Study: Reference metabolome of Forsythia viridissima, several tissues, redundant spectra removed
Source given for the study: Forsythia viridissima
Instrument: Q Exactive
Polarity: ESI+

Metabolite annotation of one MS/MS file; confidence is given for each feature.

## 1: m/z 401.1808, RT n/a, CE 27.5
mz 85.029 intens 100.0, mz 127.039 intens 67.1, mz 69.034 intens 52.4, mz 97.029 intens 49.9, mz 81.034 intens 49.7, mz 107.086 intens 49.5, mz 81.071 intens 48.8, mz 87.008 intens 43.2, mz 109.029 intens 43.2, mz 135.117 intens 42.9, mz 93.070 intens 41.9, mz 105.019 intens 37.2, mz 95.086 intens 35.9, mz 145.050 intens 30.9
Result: Likely formula C19H28O9 ([M+H]+, ion C19H29O9+). (p = 0.91).
Fragment ions: 69.034: C4H5O+; 81.034: C5H5O+; 81.071: C6H9+; 85.029: C4H5O2+; 87.008: C3H3O3+; 93.070: C7H9+; 95.086: C7H11+; 97.029: C5H5O2+; 105.019: C3H5O4+; 107.086: C8H11+; 109.029: C6H5O2+; 127.039: C6H7O3+; 135.117: C10H15+; 145.050: C6H9O4+

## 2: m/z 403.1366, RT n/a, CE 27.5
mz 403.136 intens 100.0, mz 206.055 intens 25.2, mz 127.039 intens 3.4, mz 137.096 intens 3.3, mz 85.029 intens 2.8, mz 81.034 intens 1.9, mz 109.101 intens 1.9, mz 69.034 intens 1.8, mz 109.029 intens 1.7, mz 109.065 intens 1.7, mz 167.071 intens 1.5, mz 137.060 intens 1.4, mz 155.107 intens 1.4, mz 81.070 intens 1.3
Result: Likely formula C19H24O8 ([M+Na]+, ion C19H24NaO8+). (p = 0.99).
Chance of each structure for C19H24O8 [M+Na]+: 0.44 COc1cc(C(O)C(CO)Oc2c(OC)cc(CO)cc2OC)ccc1O; 0.05 1,2-bis(4-hydroxy-3,5-dimethoxyphenyl)propane-1,3-diol, COc1cc(C(O)C(CO)c2cc(OC)c(O)c(OC)c2)cc(OC)c1O; 0.51 other
Fragment ions: 69.034: C4H5O+; 81.034: C5H5O+; 81.070: C6H9+; 85.029: C4H5O2+; 109.029: C6H5O2+; 109.065: C7H9O+; 109.101: C8H13+; 127.039: C6H7O3+; 137.060: C8H9O2+; 137.096: C9H13O+; 155.107: C9H15O2+; 167.071: C9H11O3+; 206.055: C9H11NaO4+•; 403.136: precursor

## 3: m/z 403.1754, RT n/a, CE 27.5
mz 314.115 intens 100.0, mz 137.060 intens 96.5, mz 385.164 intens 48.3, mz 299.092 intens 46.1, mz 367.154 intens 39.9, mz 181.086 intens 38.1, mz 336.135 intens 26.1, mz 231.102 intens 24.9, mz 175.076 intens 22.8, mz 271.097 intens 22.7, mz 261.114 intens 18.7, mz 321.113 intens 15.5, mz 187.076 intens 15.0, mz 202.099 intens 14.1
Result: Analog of epiyangambin (COc1cc(C2OCC3C(c4cc(OC)c(OC)c(OC)c4)OCC23)cc(OC)c1OC); mass difference -44.0262, -C2H4O. Ion C22H27O7+, neutral C22H26O7. The link is tentative.
Fragment ions: 137.060: C8H9O2+; 175.076: C11H11O2+; 181.086: C10H13O3+; 187.076: C12H11O2+; 202.099: C13H14O2+•; 231.102: C14H15O3+; 271.097: C16H15O4+; 299.092: C17H15O5+; 314.115: C18H18O5+•; 321.113: C20H17O4+; 367.154: C22H23O5+; 385.164: C22H25O6+

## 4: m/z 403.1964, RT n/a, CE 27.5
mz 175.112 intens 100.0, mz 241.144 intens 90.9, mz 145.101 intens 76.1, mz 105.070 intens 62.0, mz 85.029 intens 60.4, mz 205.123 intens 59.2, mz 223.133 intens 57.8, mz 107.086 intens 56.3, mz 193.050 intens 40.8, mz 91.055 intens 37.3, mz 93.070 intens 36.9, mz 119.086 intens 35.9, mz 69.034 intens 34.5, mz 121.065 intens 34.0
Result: Likely formula C19H30O9 ([M+H]+, ion C19H31O9+). (p = 0.91).
Chance of each structure for C19H30O9 [M+H]+: 0.13 CC(=O)C=CC1C2(C)CC(O)C(OC3OC(CO)C(O)C(O)C3O)C1(C)CO2 (in silico); 0.87 other
Fragment ions: 69.034: C4H5O+; 85.029: C4H5O2+; 91.055: C7H7+; 93.070: C7H9+; 105.070: C8H9+; 107.086: C8H11+; 119.086: C9H11+; 121.065: C8H9O+; 145.101: C11H13+; 175.112: C12H15O+; 193.050: C10H9O4+; 205.123: C13H17O2+; 223.133: C13H19O3+; 241.144: C13H21O4+

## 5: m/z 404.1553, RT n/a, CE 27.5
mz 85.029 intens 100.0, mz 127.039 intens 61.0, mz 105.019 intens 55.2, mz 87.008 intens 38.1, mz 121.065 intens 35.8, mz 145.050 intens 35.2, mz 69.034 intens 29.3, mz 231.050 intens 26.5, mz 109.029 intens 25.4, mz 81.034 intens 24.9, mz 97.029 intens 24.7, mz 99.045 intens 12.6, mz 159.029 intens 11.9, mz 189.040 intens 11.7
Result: Level 3: related to the [M+NH4]+ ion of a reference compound, Cc1cc(OC2OC(COC(=O)CC(=O)O)C(O)C(O)C2O)c(C(C)C)cc1O, with -C2H4 (-28.0313 Da). Likely C17H22O10, observed as [M+NH4]+. Treat the relationship as a lead only.
Fragment ions: 69.034: C4H5O+; 81.034: C5H5O+; 85.029: C4H5O2+; 87.008: C3H3O3+; 97.029: C5H5O2+; 99.045: C5H7O2+; 105.019: C3H5O4+; 109.029: C6H5O2+; 121.065: C8H9O+; 127.039: C6H7O3+; 145.050: C6H9O4+; 159.029: C6H7O5+; 189.040: C7H9O6+; 231.050: C9H11O7+

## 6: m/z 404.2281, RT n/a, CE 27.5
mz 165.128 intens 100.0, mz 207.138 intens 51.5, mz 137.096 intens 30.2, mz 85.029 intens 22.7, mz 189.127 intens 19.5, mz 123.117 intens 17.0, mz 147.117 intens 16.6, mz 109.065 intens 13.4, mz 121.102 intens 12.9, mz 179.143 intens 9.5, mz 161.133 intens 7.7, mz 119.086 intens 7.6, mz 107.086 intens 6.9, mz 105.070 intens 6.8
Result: Likely formula C19H30O8 ([M+NH4]+, ion C19H34NO8+). (p = 0.99).
Chance of each structure for C19H30O8 [M+NH4]+: 0.07 CC(=O)CCC1=C(C)C(=O)C(OC2OC(CO)C(O)C(O)C2O)CC1(C)C; 0.03 CC(=O)C=CC12OC1(C)CC(OC1OC(CO)C(O)C(O)C1O)CC2(C)C; 0.90 other
Fragment ions: 85.029: C4H5O2+; 105.070: C8H9+; 107.086: C8H11+; 109.065: C7H9O+; 119.086: C9H11+; 121.102: C9H13+; 123.117: C9H15+; 137.096: C9H13O+; 147.117: C11H15+; 161.133: C12H17+; 165.128: C11H17O+; 179.143: C12H19O+; 189.127: C13H17O+; 207.138: C13H19O2+

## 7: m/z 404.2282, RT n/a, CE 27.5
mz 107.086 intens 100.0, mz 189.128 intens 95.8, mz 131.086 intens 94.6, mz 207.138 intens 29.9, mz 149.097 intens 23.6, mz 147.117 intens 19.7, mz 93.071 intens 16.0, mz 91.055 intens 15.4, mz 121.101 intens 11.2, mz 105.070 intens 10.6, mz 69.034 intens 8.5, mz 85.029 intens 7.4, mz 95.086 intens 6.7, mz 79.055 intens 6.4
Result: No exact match. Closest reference: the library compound, CC(=O)CCC1=C(C)C(OC2OC(CO)C(O)C(O)C2O)C(O)CC1(C)C ([M+NH4]+ 406.2435), shifted by -2.0157 (-H2). Ion C19H34NO8+, neutral C19H30O8. The formula is firmer than the structure.
Fragment ions: 69.034: C4H5O+; 79.055: C6H7+; 85.029: C4H5O2+; 91.055: C7H7+; 93.071: C7H9+; 95.086: C7H11+; 105.070: C8H9+; 107.086: C8H11+; 121.101: C9H13+; 131.086: C10H11+; 147.117: C11H15+; 149.097: C10H13O+; 189.128: C13H17O+; 207.138: C13H19O2+

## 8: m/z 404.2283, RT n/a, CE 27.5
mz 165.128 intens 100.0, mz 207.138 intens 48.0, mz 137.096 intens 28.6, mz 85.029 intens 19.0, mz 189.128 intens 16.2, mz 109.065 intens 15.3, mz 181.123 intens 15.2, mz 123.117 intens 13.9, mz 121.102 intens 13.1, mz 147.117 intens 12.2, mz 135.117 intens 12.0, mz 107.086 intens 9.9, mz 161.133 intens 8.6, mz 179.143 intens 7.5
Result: Likely formula C19H30O8 ([M+NH4]+, ion C19H34NO8+). (p = 0.98).
Chance of each structure for C19H30O8 [M+NH4]+: 0.07 CC(=O)CCC1=C(C)C(=O)C(OC2OC(CO)C(O)C(O)C2O)CC1(C)C; 0.03 CC(=O)C=CC12OC1(C)CC(OC1OC(CO)C(O)C(O)C1O)CC2(C)C; 0.90 other
Fragment ions: 85.029: C4H5O2+; 107.086: C8H11+; 109.065: C7H9O+; 121.102: C9H13+; 123.117: C9H15+; 135.117: C10H15+; 137.096: C9H13O+; 147.117: C11H15+; 161.133: C12H17+; 165.128: C11H17O+; 179.143: C12H19O+; 181.123: C11H17O2+; 189.128: C13H17O+; 207.138: C13H19O2+

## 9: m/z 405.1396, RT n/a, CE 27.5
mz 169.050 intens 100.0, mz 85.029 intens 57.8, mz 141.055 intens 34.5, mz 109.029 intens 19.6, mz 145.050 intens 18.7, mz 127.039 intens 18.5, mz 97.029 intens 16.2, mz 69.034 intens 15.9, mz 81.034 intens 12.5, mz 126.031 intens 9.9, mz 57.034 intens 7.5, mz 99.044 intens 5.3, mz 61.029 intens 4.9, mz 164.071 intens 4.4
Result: Likely formula C17H24O11 ([M+H]+, ion C17H25O11+). (p = 0.86).
Fragment ions: 57.034: C3H5O+; 61.029: C2H5O2+; 69.034: C4H5O+; 81.034: C5H5O+; 85.029: C4H5O2+; 97.029: C5H5O2+; 99.044: C5H7O2+; 109.029: C6H5O2+; 127.039: C6H7O3+; 141.055: C7H9O3+; 145.050: C6H9O4+; 169.050: C8H9O4+

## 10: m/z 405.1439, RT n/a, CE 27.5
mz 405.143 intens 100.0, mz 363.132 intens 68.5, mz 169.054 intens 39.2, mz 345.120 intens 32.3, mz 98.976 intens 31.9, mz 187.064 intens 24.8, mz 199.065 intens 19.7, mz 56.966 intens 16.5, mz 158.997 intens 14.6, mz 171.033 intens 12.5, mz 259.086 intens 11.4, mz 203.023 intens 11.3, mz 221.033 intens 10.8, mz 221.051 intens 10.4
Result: Not annotated.

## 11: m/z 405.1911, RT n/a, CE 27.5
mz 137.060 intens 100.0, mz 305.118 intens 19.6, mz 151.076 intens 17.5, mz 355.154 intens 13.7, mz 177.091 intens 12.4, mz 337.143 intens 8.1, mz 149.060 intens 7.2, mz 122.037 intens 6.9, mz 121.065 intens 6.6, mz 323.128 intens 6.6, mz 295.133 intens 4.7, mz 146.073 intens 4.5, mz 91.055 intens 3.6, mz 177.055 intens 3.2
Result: Likely formula C22H28O7 ([M+H]+, ion C22H29O7+). (p = 0.99).
Chance of each structure for C22H28O7 [M+H]+: 0.19 COC(=O)C(Cc1ccc(O)c(OC)c1)C(CO)Cc1ccc(OC)c(OC)c1 (in silico); 0.81 other
Fragment ions: 121.065: C8H9O+; 137.060: C8H9O2+; 149.060: C9H9O2+; 151.076: C9H11O2+; 177.091: C11H13O2+; 295.133: C19H19O3+; 305.118: C20H17O3+; 323.128: C20H19O4+; 337.143: C21H21O4+; 355.154: C21H23O5+

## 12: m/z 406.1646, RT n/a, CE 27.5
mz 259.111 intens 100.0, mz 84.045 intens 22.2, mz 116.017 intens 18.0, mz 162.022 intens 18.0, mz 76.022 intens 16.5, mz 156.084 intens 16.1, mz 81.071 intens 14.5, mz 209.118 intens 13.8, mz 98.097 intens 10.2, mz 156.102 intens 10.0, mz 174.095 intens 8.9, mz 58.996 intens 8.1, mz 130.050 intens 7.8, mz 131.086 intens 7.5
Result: Likely formula C16H27N3O7S ([M+H]+, ion C16H28N3O7S+). Class: Carboxylic acids and derivatives. (p = 0.93).
Chance of each structure for C16H27N3O7S [M+H]+: 0.30 CCCC(CC=O)SCC(NC(=O)CCC(N)C(=O)O)C(=O)NCC(=O)O; 0.70 other
Fragment ions: 58.996: C2H3S+; 76.022: C2H6NS+; 81.071: C6H9+; 84.045: C4H6NO+; 98.097: C6H12N+; 116.017: C4H6NOS+; 130.050: C5H8NO3+; 131.086: C10H11+; 156.084: C8H14NS+; 156.102: C8H14NO2+; 162.022: C5H8NO3S+; 174.095: C8H16NOS+; 209.118: C12H17O3+; 259.111: C11H19N2O3S+

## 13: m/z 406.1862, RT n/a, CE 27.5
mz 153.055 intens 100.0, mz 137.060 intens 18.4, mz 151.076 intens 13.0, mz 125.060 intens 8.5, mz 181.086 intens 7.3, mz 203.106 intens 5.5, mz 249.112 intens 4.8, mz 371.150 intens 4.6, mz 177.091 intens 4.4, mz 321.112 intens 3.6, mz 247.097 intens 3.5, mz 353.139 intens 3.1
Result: Likely formula C21H24O7 ([M+NH4]+, ion C21H28NO7+). (p = 1.00).
Chance of each structure for C21H24O7 [M+NH4]+: 0.07 COc1cc(CC2C(=O)OCC2Cc2ccc(OC)c(OC)c2)c(O)cc1O (in silico); 0.06 COc1ccc(CC2COC(=O)C2Cc2ccc(O)c(OC)c2O)cc1OC (in silico); 0.04 COc1ccc(CC2COC(=O)C2Cc2cc(O)c(O)c(OC)c2)cc1OC; 0.83 other
Fragment ions: 125.060: C7H9O2+; 137.060: C8H9O2+; 151.076: C9H11O2+; 153.055: C8H9O3+; 177.091: C11H13O2+; 181.086: C10H13O3+; 203.106: C13H15O2+; 371.150: C21H23O6+

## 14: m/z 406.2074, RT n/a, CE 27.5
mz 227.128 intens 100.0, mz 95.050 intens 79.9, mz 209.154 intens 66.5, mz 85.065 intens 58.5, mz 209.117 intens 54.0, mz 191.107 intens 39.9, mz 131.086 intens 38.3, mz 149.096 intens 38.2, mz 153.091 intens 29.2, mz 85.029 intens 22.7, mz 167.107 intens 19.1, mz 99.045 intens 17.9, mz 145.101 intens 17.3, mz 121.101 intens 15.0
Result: Likely formula C18H28O9 ([M+NH4]+, ion C18H32NO9+). Class: Fatty Acyls. (p = 0.97).
Fragment ions: 85.029: C4H5O2+; 85.065: C5H9O+; 95.050: C6H7O+; 99.045: C5H7O2+; 121.101: C9H13+; 131.086: C10H11+; 145.101: C11H13+; 149.096: C10H13O+; 153.091: C9H13O2+; 167.107: C10H15O2+; 191.107: C12H15O2+; 209.117: C12H17O3+; 209.154: C13H21O2+; 227.128: C12H19O4+

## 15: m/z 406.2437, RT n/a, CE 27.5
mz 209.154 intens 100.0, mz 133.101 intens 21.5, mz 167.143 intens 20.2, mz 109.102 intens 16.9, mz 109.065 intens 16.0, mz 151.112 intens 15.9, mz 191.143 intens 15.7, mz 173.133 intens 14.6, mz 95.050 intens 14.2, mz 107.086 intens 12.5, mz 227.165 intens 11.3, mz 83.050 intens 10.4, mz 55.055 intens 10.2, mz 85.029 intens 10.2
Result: Likely formula C19H32O8 ([M+NH4]+, ion C19H36NO8+). (p = 0.97).
Fragment ions: 55.055: C4H7+; 83.050: C5H7O+; 85.029: C4H5O2+; 95.050: C6H7O+; 107.086: C8H11+; 109.065: C7H9O+; 109.102: C8H13+; 133.101: C10H13+; 151.112: C10H15O+; 167.143: C11H19O+; 173.133: C13H17+; 191.143: C13H19O+; 209.154: C13H21O2+; 227.165: C13H23O3+

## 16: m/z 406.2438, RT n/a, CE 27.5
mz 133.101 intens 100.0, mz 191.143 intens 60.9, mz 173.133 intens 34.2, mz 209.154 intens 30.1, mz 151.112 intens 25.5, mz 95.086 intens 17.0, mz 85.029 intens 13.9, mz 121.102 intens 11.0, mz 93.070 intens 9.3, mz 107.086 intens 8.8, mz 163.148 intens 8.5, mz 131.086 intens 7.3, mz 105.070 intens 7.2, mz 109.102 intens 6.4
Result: Likely formula C19H32O8 ([M+NH4]+, ion C19H36NO8+). Class: Prenol lipids. (p = 0.98).
Chance of each structure for C19H32O8 [M+NH4]+: 0.06 CC(=O)CCC1=C(C)C(OC2OC(CO)C(O)C(O)C2O)C(O)CC1(C)C; 0.06 Icariside B8, CC(=O)CCC1=C(C)C(O)C(OC2OC(CO)C(O)C(O)C2O)CC1(C)C; 0.03 CC(=O)CCC1C(C)=CC(OC2OC(CO)C(O)C(O)C2O)C(O)C1(C)C; 0.85 other
Fragment ions: 85.029: C4H5O2+; 93.070: C7H9+; 95.086: C7H11+; 105.070: C8H9+; 107.086: C8H11+; 109.102: C8H13+; 121.102: C9H13+; 131.086: C10H11+; 133.101: C10H13+; 151.112: C10H15O+; 163.148: C12H19+; 173.133: C13H17+; 191.143: C13H19O+; 209.154: C13H21O2+

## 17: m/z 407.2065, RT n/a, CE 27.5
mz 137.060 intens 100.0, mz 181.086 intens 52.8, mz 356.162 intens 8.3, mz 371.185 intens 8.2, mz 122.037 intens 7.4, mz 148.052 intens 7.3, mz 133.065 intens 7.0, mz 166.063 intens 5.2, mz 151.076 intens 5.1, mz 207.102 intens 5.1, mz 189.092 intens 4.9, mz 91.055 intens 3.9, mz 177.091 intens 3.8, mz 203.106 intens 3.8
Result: Likely formula C22H30O7 ([M+H]+, ion C22H31O7+). Class: Dibenzylbutane lignans. (p = 0.98).
Chance of each structure for C22H30O7 [M+H]+: 0.22 COc1cc(CC(CO)C(CO)Cc2cc(OC)c(OC)c(OC)c2)ccc1O (in silico); 0.78 other
Fragment ions: 133.065: C9H9O+; 137.060: C8H9O2+; 151.076: C9H11O2+; 181.086: C10H13O3+; 189.092: C12H13O2+; 207.102: C12H15O3+; 371.185: C22H27O5+

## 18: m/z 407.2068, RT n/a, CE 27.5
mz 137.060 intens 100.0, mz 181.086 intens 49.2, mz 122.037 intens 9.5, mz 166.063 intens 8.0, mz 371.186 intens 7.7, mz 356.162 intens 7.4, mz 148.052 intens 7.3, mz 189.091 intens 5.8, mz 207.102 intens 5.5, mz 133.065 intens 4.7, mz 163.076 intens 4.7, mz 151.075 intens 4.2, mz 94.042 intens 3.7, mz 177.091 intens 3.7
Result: Likely formula C22H30O7 ([M+H]+, ion C22H31O7+). (p = 0.98).
Chance of each structure for C22H30O7 [M+H]+: 0.22 COc1cc(CC(CO)C(CO)Cc2cc(OC)c(OC)c(OC)c2)ccc1O (in silico); 0.78 other
Fragment ions: 133.065: C9H9O+; 137.060: C8H9O2+; 151.075: C9H11O2+; 163.076: C10H11O2+; 181.086: C10H13O3+; 189.091: C12H13O2+; 207.102: C12H15O3+; 371.186: C22H27O5+

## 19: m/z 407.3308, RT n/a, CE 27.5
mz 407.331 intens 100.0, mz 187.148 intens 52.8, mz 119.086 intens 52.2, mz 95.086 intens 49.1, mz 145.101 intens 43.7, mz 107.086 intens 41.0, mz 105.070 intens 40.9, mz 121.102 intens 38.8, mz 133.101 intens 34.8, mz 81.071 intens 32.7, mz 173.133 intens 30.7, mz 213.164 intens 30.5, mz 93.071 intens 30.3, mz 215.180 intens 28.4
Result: The ion is C29H43O+. Class: Prenol lipids. (p = 0.95).
Fragment ions: 81.071: C6H9+; 93.071: C7H9+; 95.086: C7H11+; 105.070: C8H9+; 107.086: C8H11+; 119.086: C9H11+; 121.102: C9H13+; 133.101: C10H13+; 145.101: C11H13+; 173.133: C13H17+; 187.148: C14H19+; 213.164: C16H21+; 215.180: C16H23+; 407.331: precursor

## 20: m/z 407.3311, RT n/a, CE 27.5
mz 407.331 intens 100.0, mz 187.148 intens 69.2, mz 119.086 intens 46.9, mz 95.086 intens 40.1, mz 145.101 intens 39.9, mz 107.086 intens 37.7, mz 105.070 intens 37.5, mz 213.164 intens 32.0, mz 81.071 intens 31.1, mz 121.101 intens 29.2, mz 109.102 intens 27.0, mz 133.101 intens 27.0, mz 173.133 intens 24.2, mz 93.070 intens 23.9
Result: The ion is C29H43O+. (p = 0.95).
Fragment ions: 81.071: C6H9+; 93.070: C7H9+; 95.086: C7H11+; 105.070: C8H9+; 107.086: C8H11+; 109.102: C8H13+; 119.086: C9H11+; 121.101: C9H13+; 133.101: C10H13+; 145.101: C11H13+; 173.133: C13H17+; 187.148: C14H19+; 213.164: C16H21+; 407.331: precursor

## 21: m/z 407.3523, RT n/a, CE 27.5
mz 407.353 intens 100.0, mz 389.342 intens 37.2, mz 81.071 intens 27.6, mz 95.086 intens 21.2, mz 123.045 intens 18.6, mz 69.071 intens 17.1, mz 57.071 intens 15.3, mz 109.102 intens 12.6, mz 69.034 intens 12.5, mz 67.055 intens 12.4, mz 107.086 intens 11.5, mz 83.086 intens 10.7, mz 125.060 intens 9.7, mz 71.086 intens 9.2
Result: The ion is C26H47O3+. (p = 0.99).
Fragment ions: 57.071: C4H9+; 67.055: C5H7+; 69.034: C4H5O+; 69.071: C5H9+; 71.086: C5H11+; 81.071: C6H9+; 83.086: C6H11+; 95.086: C7H11+; 107.086: C8H11+; 109.102: C8H13+; 123.045: C7H7O2+; 125.060: C7H9O2+; 389.342: C26H45O2+; 407.353: precursor

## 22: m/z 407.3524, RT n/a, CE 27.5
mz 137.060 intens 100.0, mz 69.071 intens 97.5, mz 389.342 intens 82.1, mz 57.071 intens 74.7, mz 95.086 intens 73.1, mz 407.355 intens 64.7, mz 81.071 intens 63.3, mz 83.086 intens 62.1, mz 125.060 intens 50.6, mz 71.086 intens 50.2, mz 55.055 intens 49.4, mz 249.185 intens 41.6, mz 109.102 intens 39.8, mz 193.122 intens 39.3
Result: The ion is C26H47O3+. (p = 1.00).
Fragment ions: 55.055: C4H7+; 57.071: C4H9+; 69.071: C5H9+; 71.086: C5H11+; 81.071: C6H9+; 83.086: C6H11+; 95.086: C7H11+; 109.102: C8H13+; 125.060: C7H9O2+; 137.060: C8H9O2+; 193.122: C12H17O2+; 249.185: C16H25O2+; 389.342: C26H45O2+; 407.355: precursor

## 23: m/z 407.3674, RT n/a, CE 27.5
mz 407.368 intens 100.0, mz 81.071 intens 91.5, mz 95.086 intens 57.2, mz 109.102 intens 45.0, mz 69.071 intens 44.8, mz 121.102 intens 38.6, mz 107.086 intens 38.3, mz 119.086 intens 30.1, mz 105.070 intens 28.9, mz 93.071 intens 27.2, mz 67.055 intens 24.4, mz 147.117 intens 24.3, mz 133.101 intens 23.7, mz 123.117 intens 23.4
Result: The ion is C30H47+. (p = 0.97).
Fragment ions: 67.055: C5H7+; 69.071: C5H9+; 81.071: C6H9+; 93.071: C7H9+; 95.086: C7H11+; 105.070: C8H9+; 107.086: C8H11+; 109.102: C8H13+; 119.086: C9H11+; 121.102: C9H13+; 123.117: C9H15+; 133.101: C10H13+; 147.117: C11H15+; 407.368: precursor

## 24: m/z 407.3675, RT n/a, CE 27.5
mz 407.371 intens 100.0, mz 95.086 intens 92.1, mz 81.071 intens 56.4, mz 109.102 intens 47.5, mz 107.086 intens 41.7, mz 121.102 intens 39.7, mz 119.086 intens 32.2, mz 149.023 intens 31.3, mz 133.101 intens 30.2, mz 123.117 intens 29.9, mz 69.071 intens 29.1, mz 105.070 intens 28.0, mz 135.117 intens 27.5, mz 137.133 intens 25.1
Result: The ion is C30H47+. (p = 0.97).
Fragment ions: 69.071: C5H9+; 81.071: C6H9+; 95.086: C7H11+; 105.070: C8H9+; 107.086: C8H11+; 109.102: C8H13+; 119.086: C9H11+; 121.102: C9H13+; 123.117: C9H15+; 133.101: C10H13+; 135.117: C10H15+; 137.133: C10H17+; 407.371: precursor

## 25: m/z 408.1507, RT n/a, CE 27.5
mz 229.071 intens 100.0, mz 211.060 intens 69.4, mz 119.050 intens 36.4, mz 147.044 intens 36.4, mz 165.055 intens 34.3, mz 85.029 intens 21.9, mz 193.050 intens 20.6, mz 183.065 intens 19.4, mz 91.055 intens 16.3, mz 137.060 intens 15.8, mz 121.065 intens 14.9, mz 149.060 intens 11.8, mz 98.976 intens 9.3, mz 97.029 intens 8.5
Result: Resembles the [M+NH4]+ spectrum of 11-Methylforsythide (COC(=O)C1=COC(OC2OC(CO)C(O)C(O)C2O)C2C(C(=O)O)CCC12, m/z 422.1657); the precursor differs by -CH2. Formula C16H22O11, [M+NH4]+. Likely change: one CH2 fewer (demethylated form or lower homolog). Treat the relationship as a lead only.
Fragment ions: 85.029: C4H5O2+; 91.055: C7H7+; 97.029: C5H5O2+; 119.050: C8H7O+; 121.065: C8H9O+; 137.060: C8H9O2+; 147.044: C9H7O2+; 149.060: C9H9O2+; 165.055: C9H9O3+; 183.065: C9H11O4+; 193.050: C10H9O4+; 211.060: C10H11O5+; 229.071: C10H13O6+

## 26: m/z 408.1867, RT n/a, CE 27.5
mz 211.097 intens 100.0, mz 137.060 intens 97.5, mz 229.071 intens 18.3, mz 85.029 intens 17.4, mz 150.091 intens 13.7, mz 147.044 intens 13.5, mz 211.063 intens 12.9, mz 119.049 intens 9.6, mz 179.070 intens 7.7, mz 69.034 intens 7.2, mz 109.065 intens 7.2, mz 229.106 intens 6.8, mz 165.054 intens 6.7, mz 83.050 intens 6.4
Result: Likely formula C17H26O10 ([M+NH4]+, ion C17H30NO10+). (p = 0.94).
Fragment ions: 69.034: C4H5O+; 83.050: C5H7O+; 85.029: C4H5O2+; 109.065: C7H9O+; 119.049: C8H7O+; 137.060: C8H9O2+; 147.044: C9H7O2+; 150.091: C9H12NO+; 165.054: C9H9O3+; 179.070: C10H11O3+; 211.063: C13H9NO2+•; 211.097: C11H15O4+; 229.071: C10H13O6+

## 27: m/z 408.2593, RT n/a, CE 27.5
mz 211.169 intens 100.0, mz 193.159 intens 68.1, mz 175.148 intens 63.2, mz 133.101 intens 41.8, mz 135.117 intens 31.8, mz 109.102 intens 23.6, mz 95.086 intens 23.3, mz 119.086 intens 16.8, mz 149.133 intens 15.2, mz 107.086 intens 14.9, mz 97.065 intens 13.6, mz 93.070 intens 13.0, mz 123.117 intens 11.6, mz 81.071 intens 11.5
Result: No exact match. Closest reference: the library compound, CC(=O)CCC1=C(C)C(OC2OC(CO)C(O)C(O)C2O)C(O)CC1(C)C ([M+NH4]+ 406.2435), shifted by +2.0157 (+H2). So [M+NH4]+ of C19H34O8. The scaffold is a hypothesis.
Fragment ions: 81.071: C6H9+; 93.070: C7H9+; 95.086: C7H11+; 97.065: C6H9O+; 107.086: C8H11+; 109.102: C8H13+; 119.086: C9H11+; 123.117: C9H15+; 133.101: C10H13+; 135.117: C10H15+; 149.133: C11H17+; 175.148: C13H19+; 193.159: C13H21O+; 211.169: C13H23O2+

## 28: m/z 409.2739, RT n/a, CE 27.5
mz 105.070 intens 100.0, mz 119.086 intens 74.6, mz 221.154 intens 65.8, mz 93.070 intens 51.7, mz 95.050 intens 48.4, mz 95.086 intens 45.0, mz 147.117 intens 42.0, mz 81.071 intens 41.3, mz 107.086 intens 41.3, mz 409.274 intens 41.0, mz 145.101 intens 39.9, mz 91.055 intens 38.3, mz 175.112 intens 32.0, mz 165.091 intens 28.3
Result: The ion is C27H37O3+. (p = 0.99).
Fragment ions: 81.071: C6H9+; 91.055: C7H7+; 93.070: C7H9+; 95.050: C6H7O+; 95.086: C7H11+; 105.070: C8H9+; 107.086: C8H11+; 119.086: C9H11+; 145.101: C11H13+; 147.117: C11H15+; 165.091: C10H13O2+; 175.112: C12H15O+; 221.154: C14H21O2+; 409.274: precursor

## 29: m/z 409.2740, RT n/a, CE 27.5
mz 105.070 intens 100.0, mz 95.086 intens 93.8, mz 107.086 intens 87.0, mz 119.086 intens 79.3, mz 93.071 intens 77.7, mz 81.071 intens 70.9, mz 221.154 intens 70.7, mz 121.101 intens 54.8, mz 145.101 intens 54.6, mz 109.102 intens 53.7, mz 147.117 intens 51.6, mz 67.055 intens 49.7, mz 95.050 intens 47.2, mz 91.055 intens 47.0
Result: The ion is C27H37O3+. (p = 0.99).
Fragment ions: 67.055: C5H7+; 81.071: C6H9+; 91.055: C7H7+; 93.071: C7H9+; 95.050: C6H7O+; 95.086: C7H11+; 105.070: C8H9+; 107.086: C8H11+; 109.102: C8H13+; 119.086: C9H11+; 121.101: C9H13+; 145.101: C11H13+; 147.117: C11H15+; 221.154: C14H21O2+

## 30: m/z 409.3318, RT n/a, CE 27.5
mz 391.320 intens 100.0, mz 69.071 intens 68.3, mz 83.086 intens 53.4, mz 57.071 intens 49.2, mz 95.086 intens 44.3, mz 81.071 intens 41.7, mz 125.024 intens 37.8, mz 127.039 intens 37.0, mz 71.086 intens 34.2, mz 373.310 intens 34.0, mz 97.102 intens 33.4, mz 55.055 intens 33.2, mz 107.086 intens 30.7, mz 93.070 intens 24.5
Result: The ion is C25H45O4+. (p = 0.98).
Chance of each structure for C25H44O4 [M+H]+: 0.05 CCC(C)CC(C)CC(C)CC(C)C=C(C)C=C(C)CC(C)C(C(=O)O)C(=O)O; 0.05 3-prop-2-enoxycarbonylhenicos-5-enoic acid, C=CCOC(=O)C(CC=CCCCCCCCCCCCCCCC)CC(=O)O; 0.90 other
Fragment ions: 55.055: C4H7+; 57.071: C4H9+; 69.071: C5H9+; 71.086: C5H11+; 81.071: C6H9+; 83.086: C6H11+; 93.070: C7H9+; 95.086: C7H11+; 97.102: C7H13+; 107.086: C8H11+; 125.024: C6H5O3+; 127.039: C6H7O3+; 373.310: C25H41O2+; 391.320: C25H43O3+
